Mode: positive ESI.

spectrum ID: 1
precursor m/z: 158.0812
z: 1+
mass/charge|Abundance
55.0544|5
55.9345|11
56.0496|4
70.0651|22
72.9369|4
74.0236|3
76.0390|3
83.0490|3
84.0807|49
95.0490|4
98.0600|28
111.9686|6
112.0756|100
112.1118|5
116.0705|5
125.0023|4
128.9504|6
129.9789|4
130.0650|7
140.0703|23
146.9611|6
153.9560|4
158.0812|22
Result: Ion formula C7H12NO3+; adduct and structure open. (p = 1.00). RT = 173 s.
Peak formulas, by exact mass: 158.0812 C7H12NO3+ precursor; 140.0703 C7H10NO2+; 116.0705 C5H10NO2+; 112.0756 C6H10NO+; 98.0600 C5H8NO+; 84.0807 C5H10N+; 70.0651 C4H8N+; 55.0544 C4H7+

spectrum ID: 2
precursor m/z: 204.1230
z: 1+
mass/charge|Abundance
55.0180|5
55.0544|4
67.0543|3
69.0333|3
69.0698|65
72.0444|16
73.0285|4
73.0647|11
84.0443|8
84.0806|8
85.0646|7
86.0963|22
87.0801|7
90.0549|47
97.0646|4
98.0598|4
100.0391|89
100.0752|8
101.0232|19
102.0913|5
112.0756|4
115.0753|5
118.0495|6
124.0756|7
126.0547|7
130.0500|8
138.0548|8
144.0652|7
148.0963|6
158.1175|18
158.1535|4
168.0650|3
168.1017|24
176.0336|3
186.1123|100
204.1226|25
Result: Ion formula C9H18NO4+; adduct and structure open. Class: Fatty Acyls. (p = 1.00). RT = 171 s.
Peak formulas, by exact mass: 204.1226 C9H18NO4+ precursor; 186.1123 C9H16NO3+; 168.1017 C9H14NO2+; 158.1175 C8H16NO2+; 148.0963 C6H14NO3+; 144.0652 C6H10NO3+; 138.0548 C7H8NO2+; 130.0500 C5H8NO3+; 126.0547 C6H8NO2+; 124.0756 C7H10NO+; 118.0495 C4H8NO3+; 115.0753 C6H11O2+; 102.0913 C5H12NO+; 101.0232 C4H5O3+; 100.0752 C5H10NO+; 100.0391 C4H6NO2+; 98.0598 C5H8NO+; 90.0549 C3H8NO2+; 87.0801 C5H11O+; 86.0963 C5H12N+; 85.0646 C5H9O+; 84.0806 C5H10N+; 84.0443 C4H6NO+; 73.0647 C4H9O+; 73.0285 C3H5O2+; 72.0444 C3H6NO+; 69.0698 C5H9+; 55.0180 C3H3O+

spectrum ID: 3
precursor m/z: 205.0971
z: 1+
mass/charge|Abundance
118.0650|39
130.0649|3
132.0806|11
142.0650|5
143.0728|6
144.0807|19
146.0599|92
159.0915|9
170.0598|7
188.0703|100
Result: [M+H]+, C11H12N2O2, NC(Cc1c[nH]c2ccccc12)C(=O)O, Tryptophan [level 2]. (Organoheterocyclic compounds > Indoles and derivatives). RT = 169 s.
Peak formulas, by exact mass: 188.0703 C11H10NO2+; 170.0598 C11H8NO+; 159.0915 C10H11N2+ tryptophan immonium; 146.0599 C9H8NO+; 144.0807 C10H10N+; 142.0650 C10H8N+; 132.0806 C9H10N+ (piece *Cc1c[nH]c2ccccc12); 130.0649 C9H8N+ indolylmethyl (quinolinium); 118.0650 C8H8N+ (piece *c1c[nH]c2ccccc12)

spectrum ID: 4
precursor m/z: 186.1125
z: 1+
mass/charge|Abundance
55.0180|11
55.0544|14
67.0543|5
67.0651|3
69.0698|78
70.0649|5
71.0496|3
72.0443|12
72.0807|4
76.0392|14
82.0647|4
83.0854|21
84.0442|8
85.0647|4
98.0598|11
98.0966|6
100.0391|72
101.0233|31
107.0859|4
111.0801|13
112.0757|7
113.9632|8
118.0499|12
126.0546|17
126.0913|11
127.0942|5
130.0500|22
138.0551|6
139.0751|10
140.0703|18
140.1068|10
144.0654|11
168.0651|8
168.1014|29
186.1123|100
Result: Ion formula C9H16NO3+; adduct and structure open. (p = 0.99). RT = 180 s.
Peak formulas, by exact mass: 186.1123 C9H16NO3+ precursor; 168.1014 C9H14NO2+; 144.0654 C6H10NO3+; 140.1068 C8H14NO+; 140.0703 C7H10NO2+; 139.0751 C8H11O2+; 138.0551 C7H8NO2+; 130.0500 C5H8NO3+; 126.0913 C7H12NO+; 126.0546 C6H8NO2+; 118.0499 C4H8NO3+; 112.0757 C6H10NO+; 111.0801 C7H11O+; 107.0859 C8H11+; 101.0233 C4H5O3+; 100.0391 C4H6NO2+; 98.0966 C6H12N+; 98.0598 C5H8NO+; 85.0647 C5H9O+; 84.0442 C4H6NO+; 83.0854 C6H11+; 82.0647 C5H8N+; 76.0392 C2H6NO2+; 72.0807 C4H10N+; 72.0443 C3H6NO+; 71.0496 C4H7O+; 70.0649 C4H8N+; 69.0698 C5H9+; 67.0543 C5H7+; 55.0544 C4H7+; 55.0180 C3H3O+

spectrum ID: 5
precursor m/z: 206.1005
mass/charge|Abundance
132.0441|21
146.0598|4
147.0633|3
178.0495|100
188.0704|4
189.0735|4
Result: No confident match or formula. RT = 185 s

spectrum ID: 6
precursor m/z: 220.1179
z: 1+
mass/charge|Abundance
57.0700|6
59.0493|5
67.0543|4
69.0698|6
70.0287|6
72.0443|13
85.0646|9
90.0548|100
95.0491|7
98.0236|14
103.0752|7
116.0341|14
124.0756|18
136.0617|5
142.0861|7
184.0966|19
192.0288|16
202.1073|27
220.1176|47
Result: [M+H]+, C9H17NO5, CC(C)(CO)C(O)C(=O)NCCC(=O)O, pantothenic acid [level 2]. Compound class: Organic oxygen compounds > Organooxygen compounds. RT = 186 s.
Peak formulas, by exact mass: 220.1176 C9H18NO5+ precursor; 202.1073 C9H16NO4+; 184.0966 C9H14NO3+; 142.0861 C7H12NO2+; 124.0756 C7H10NO+; 116.0341 C4H6NO3+ (piece *C(=O)NCCC(=O)O); 103.0752 C5H11O2+ (piece *C(O)C(C)(C)CO); 98.0236 C4H4NO2+; 95.0491 C6H7O+; 90.0548 C3H8NO2+; 85.0646 C5H9O+; 72.0443 C3H6NO+; 70.0287 C3H4NO+; 69.0698 C5H9+; 67.0543 C5H7+; 59.0493 C3H7O+; 57.0700 C4H9+

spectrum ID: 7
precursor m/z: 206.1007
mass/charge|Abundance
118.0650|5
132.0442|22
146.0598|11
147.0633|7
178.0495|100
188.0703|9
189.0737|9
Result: No annotation. RT = 175 s

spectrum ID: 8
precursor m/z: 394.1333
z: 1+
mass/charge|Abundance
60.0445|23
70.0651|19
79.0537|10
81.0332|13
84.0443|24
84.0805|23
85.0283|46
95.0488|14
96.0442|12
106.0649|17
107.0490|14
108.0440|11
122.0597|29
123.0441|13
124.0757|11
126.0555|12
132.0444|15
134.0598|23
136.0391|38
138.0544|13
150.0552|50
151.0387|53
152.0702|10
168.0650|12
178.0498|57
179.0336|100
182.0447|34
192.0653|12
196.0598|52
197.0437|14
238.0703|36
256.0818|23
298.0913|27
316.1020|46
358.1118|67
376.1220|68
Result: Ion formula C15H24NO11+; adduct and structure open. (p = 1.00). RT = 183 s.
Peak formulas, by exact mass: 376.1220 C15H22NO10+; 358.1118 C15H20NO9+; 316.1020 C13H18NO8+; 298.0913 C13H16NO7+; 256.0818 C11H14NO6+; 197.0437 C9H9O5+; 196.0598 C9H10NO4+; 192.0653 C10H10NO3+; 182.0447 C8H8NO4+; 179.0336 C9H7O4+; 178.0498 C9H8NO3+; 168.0650 C8H10NO3+; 152.0702 C8H10NO2+; 151.0387 C8H7O3+; 150.0552 C8H8NO2+; 138.0544 C7H8NO2+; 136.0391 C7H6NO2+; 134.0598 C8H8NO+; 132.0444 C8H6NO+; 126.0555 C6H8NO2+; 124.0757 C7H10NO+; 123.0441 C7H7O2+; 122.0597 C7H8NO+; 108.0440 C6H6NO+; 107.0490 C7H7O+; 106.0649 C7H8N+; 96.0442 C5H6NO+; 95.0488 C6H7O+; 85.0283 C4H5O2+; 84.0805 C5H10N+; 84.0443 C4H6NO+; 81.0332 C5H5O+; 79.0537 C6H7+; 70.0651 C4H8N+; 60.0445 C2H6NO+

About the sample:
Organism or sample type: Mus musculus
Instrument: Q Exactive
Run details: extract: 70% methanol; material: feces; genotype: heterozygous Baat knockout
Project: BAAT knockout mouse metabolome
